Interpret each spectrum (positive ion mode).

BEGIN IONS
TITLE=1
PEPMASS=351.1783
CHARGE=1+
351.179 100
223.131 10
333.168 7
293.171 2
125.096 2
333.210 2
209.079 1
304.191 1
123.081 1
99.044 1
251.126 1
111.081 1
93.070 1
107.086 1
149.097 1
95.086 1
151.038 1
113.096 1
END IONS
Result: Likely formula C17H28O6 ([M+Na]+, ion C17H28NaO6+). Retention time: 3.3 min.
Peak assignments: m/z 351.179 C17H28NaO6+ precursor; m/z 333.168 C17H26NaO5+ (loss of H2O); m/z 251.126 C12H20NaO4+; m/z 223.131 C11H20NaO3+; m/z 209.079 C9H14NaO4+; m/z 151.038 C6H8NaO3+; m/z 149.097 C10H13O+; m/z 125.096 C8H13O+; m/z 123.081 C8H11O+; m/z 113.096 C7H13O+; m/z 111.081 C7H11O+; m/z 107.086 C8H11+; m/z 99.044 C5H7O2+; m/z 95.086 C7H11+; m/z 93.070 C7H9+

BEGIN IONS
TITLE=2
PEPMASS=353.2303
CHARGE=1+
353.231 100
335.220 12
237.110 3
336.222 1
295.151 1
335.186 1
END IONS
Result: Likely formula C18H34O5 ([M+Na]+, ion C18H34NaO5+). Retention time: 3.4 min.
Peak assignments: m/z 353.231 C18H34NaO5+ precursor; m/z 335.220 C18H32NaO4+ (loss of H2O); m/z 237.110 C11H18NaO4+

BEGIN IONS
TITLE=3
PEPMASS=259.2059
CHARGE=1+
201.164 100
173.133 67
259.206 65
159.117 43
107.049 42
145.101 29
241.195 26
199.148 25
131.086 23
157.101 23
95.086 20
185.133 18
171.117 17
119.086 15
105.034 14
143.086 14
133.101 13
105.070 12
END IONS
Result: Composition C18H27O+; not identified further. Retention time: 3.4 min.
Peak assignments: m/z 259.206 C18H27O+ precursor; m/z 241.195 C18H25+ (loss of H2O); m/z 201.164 C15H21+ (loss of C3H6O); m/z 199.148 C15H19+ (loss of C3H8O); m/z 185.133 C14H17+ (loss of C4H10O); m/z 173.133 C13H17+ (loss of C5H10O); m/z 171.117 C13H15+ (loss of C5H12O); m/z 159.117 C12H15+; m/z 157.101 C12H13+; m/z 145.101 C11H13+; m/z 143.086 C11H11+; m/z 133.101 C10H13+; m/z 131.086 C10H11+; m/z 119.086 C9H11+; m/z 107.049 C7H7O+; m/z 105.070 C8H9+; m/z 105.034 C7H5O+; m/z 95.086 C7H11+

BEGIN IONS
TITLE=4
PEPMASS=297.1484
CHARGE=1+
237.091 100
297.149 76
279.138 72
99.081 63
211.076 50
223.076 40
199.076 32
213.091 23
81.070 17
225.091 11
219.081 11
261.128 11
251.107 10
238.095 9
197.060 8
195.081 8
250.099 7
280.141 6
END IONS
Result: Composition C19H21O3+; not identified further. Retention time: 3.5 min.
Peak assignments: m/z 297.149 C19H21O3+ precursor; m/z 279.138 C19H19O2+ (loss of H2O); m/z 261.128 C19H17O+ (loss of 2 H2O); m/z 251.107 C17H15O2+ (loss of C2H6O); m/z 237.091 C16H13O2+ (loss of C3H8O); m/z 225.091 C15H13O2+ (loss of C4H8O); m/z 223.076 C15H11O2+ (loss of C4H10O); m/z 219.081 C16H11O+ (loss of C3H10O2); m/z 213.091 C14H13O2+ (loss of C5H8O); m/z 211.076 C14H11O2+ (loss of C5H10O); m/z 199.076 C13H11O2+ (loss of C6H10O); m/z 197.060 C13H9O2+; m/z 195.081 C14H11O+; m/z 99.081 C6H11O+; m/z 81.070 C6H9+

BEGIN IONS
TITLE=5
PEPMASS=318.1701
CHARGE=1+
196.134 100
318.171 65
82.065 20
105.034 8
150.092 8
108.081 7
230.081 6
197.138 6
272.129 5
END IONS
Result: [M+H]+ of C18H23NO4. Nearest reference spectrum cocaethylene, CCOC(=O)C1C(OC(=O)c2ccccc2)CC2CCC1N2C; the fit is partial, so an isomer is as likely. Compound class: Benzene and substituted derivatives. Retention time: 3.5 min.
Peak assignments: m/z 318.171 C18H24NO4+ precursor; m/z 196.134 C11H18NO2+; m/z 150.092 C9H12NO+; m/z 108.081 C7H10N+; m/z 105.034 C7H5O+; m/z 82.065 C5H8N+

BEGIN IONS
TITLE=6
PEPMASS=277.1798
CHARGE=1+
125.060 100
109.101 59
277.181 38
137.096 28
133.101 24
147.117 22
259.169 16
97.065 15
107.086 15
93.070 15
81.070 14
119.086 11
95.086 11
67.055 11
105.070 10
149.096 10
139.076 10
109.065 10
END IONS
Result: Composition C17H25O3+; not identified further. Retention time: 3.5 min.
Peak assignments: m/z 277.181 C17H25O3+ precursor; m/z 259.169 C17H23O2+ (loss of H2O); m/z 149.096 C10H13O+; m/z 147.117 C11H15+; m/z 139.076 C8H11O2+; m/z 137.096 C9H13O+; m/z 133.101 C10H13+; m/z 125.060 C7H9O2+; m/z 119.086 C9H11+; m/z 109.101 C8H13+; m/z 109.065 C7H9O+; m/z 107.086 C8H11+; m/z 105.070 C8H9+; m/z 97.065 C6H9O+; m/z 95.086 C7H11+; m/z 93.070 C7H9+; m/z 81.070 C6H9+; m/z 67.055 C5H7+

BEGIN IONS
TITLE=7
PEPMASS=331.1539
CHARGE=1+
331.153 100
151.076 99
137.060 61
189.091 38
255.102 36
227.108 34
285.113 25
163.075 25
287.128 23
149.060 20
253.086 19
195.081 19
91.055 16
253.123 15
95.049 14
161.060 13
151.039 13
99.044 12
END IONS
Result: Composition C19H23O5+; not identified further. Retention time: 3.6 min.
Peak assignments: m/z 331.153 C19H23O5+ precursor; m/z 287.128 C17H19O4+ (loss of C2H4O); m/z 285.113 C17H17O4+ (loss of C2H6O); m/z 255.102 C16H15O3+ (loss of C3H8O2); m/z 253.123 C17H17O2+ (loss of C2H6O3); m/z 253.086 C16H13O3+ (loss of C3H10O2); m/z 227.108 C15H15O2+; m/z 195.081 C14H11O+; m/z 189.091 C12H13O2+; m/z 163.075 C10H11O2+; m/z 161.060 C10H9O2+; m/z 151.076 C9H11O2+; m/z 151.039 C8H7O3+; m/z 149.060 C9H9O2+; m/z 137.060 C8H9O2+; m/z 99.044 C5H7O2+; m/z 95.049 C6H7O+; m/z 91.055 C7H7+

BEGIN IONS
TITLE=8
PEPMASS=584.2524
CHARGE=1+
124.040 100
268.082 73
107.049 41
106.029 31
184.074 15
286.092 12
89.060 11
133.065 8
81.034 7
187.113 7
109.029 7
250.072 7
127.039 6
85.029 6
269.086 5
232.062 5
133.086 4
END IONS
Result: Composition C31H38NO10+; not identified further. Retention time: 3.6 min.
Peak assignments: m/z 286.092 C12H16NO7+; m/z 268.082 C12H14NO6+; m/z 250.072 C12H12NO5+; m/z 232.062 C12H10NO4+; m/z 187.113 C13H15O+; m/z 184.074 C9H12O4+•; m/z 133.086 C6H13O3+; m/z 133.065 C9H9O+; m/z 127.039 C6H7O3+; m/z 124.040 C6H6NO2+; m/z 109.029 C6H5O2+; m/z 107.049 C7H7O+; m/z 106.029 C6H4NO+; m/z 89.060 C4H9O2+; m/z 85.029 C4H5O2+; m/z 81.034 C5H5O+

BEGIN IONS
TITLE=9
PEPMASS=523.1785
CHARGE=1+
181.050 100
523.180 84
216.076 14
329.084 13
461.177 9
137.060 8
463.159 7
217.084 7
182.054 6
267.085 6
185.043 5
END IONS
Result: Likely formula C23H32O12 ([M+Na]+, ion C23H32NaO12+). Retention time: 3.7 min.
Peak assignments: m/z 523.180 C23H32NaO12+ precursor; m/z 463.159 C21H28NaO10+ (loss of C2H4O2); m/z 461.177 C22H30NaO9+ (loss of CH2O3); m/z 329.084 C12H18NaO9+; m/z 267.085 C11H16NaO6+; m/z 217.084 C11H14NaO3+; m/z 216.076 C11H13NaO3+•; m/z 185.043 C6H10NaO5+; m/z 181.050 C9H9O4+; m/z 137.060 C8H9O2+
Possible structures for C23H32O12 [M+Na]+ (probability): CC=Cc1cc(OC)c(OC2OC(COC(=O)CC(C)(O)CC(=O)O)C(O)C(O)C2O)c(OC)c1 (in silico), p=0.15; something else, p=0.85

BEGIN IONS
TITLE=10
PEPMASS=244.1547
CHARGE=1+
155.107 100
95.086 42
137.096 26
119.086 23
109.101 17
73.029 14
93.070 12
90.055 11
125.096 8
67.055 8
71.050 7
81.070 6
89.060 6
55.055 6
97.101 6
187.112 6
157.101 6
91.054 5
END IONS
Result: Composition C12H22NO4+; not identified further. Retention time: 3.7 min.
Peak assignments: m/z 155.107 C9H15O2+ (loss of C3H7NO2); m/z 137.096 C9H13O+; m/z 125.096 C8H13O+; m/z 119.086 C9H11+; m/z 109.101 C8H13+; m/z 97.101 C7H13+; m/z 95.086 C7H11+; m/z 93.070 C7H9+; m/z 91.054 C7H7+; m/z 90.055 C3H8NO2+; m/z 89.060 C4H9O2+; m/z 81.070 C6H9+; m/z 73.029 C3H5O2+; m/z 71.050 C4H7O+; m/z 67.055 C5H7+; m/z 55.055 C4H7+

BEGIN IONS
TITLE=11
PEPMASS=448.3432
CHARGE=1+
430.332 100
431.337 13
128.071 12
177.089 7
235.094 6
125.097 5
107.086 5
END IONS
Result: Composition C27H46NO4+; not identified further. Likely class: Steroids and steroid derivatives. Retention time: 3.7 min.
Peak assignments: m/z 430.332 C27H44NO3+ (loss of H2O); m/z 128.071 C6H10NO2+; m/z 125.097 C8H13O+; m/z 107.086 C8H11+

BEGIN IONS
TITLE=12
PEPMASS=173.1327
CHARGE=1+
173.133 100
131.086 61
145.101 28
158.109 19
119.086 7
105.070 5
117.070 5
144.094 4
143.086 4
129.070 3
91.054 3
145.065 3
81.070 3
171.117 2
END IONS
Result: Composition C13H17+; not identified further. Retention time: 3.8 min.
Peak assignments: m/z 173.133 C13H17+ precursor; m/z 158.109 C12H14+•; m/z 145.101 C11H13+ (loss of C2H4); m/z 143.086 C11H11+ (loss of C2H6); m/z 131.086 C10H11+ (loss of C3H6); m/z 129.070 C10H9+ (loss of C3H8); m/z 119.086 C9H11+ (loss of C4H6); m/z 117.070 C9H9+ (loss of C4H8); m/z 105.070 C8H9+ (loss of C5H8); m/z 91.054 C7H7+ (loss of C6H10); m/z 81.070 C6H9+ (loss of C7H8)

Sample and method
Organism: Homo sapiens
Mass spectrometer: Q Exactive
Preparation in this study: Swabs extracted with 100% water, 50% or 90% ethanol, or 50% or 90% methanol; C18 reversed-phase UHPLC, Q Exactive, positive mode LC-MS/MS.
Swab type: S2
Material: feces
Extract: 50% ethanol
Method: C18 RP-UHPLC Q Exactive positive
Study: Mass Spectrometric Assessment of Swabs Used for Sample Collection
